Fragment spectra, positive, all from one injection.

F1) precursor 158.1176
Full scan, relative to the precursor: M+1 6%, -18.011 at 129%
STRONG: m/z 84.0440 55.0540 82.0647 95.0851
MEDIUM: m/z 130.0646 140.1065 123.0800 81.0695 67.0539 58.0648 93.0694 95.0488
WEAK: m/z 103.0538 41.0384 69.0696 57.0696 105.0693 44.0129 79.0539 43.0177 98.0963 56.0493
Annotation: Likely formula C8H15NO2 ([M+H]+, ion C8H16NO2+). Retention 1.6 min. Collision energy 35.

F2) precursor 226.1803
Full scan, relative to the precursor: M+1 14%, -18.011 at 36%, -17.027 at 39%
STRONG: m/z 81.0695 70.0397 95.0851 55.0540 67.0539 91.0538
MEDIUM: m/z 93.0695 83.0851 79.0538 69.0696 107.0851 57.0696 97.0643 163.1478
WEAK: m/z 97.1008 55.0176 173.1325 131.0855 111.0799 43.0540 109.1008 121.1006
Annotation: Ion formula C13H24NO2+; adduct and structure open. Retention 1.6 min. Collision energy 35.

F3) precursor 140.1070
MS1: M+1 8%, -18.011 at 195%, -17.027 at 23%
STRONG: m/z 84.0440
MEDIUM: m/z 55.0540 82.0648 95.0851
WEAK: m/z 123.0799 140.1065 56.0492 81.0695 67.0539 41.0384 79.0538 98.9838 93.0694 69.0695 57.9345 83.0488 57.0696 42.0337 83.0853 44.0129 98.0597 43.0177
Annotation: Ion formula C8H14NO+; adduct and structure open. Retention 1.6 min. Collision energy 35.

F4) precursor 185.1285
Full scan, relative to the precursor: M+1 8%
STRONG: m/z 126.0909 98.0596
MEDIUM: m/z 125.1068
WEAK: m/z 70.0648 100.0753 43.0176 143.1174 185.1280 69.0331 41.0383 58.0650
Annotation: Ion formula C9H17N2O2+; adduct and structure open. Likely class: Pyrrolidines. Retention 1.6 min. Collision energy 35.

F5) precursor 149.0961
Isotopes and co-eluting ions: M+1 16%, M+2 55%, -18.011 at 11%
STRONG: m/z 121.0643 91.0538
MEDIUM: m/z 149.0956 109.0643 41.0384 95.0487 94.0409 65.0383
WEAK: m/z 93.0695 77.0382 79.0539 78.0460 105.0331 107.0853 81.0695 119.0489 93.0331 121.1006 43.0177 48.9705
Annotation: Ion formula C10H13O+; adduct and structure open. Retention 1.6 min. Collision energy 35.

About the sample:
Source: Homo sapiens
Instrument: Thermo Orbitrap Fusion Lumos Tribrid
Method: HILIC positive
Material: bone marrow serum
Clinical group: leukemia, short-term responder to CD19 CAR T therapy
Treatment: CD19 CAR T cell therapy
Time: day 28 after CAR T infusion
Sample metadata: sample source: Bone marrow serum
Study: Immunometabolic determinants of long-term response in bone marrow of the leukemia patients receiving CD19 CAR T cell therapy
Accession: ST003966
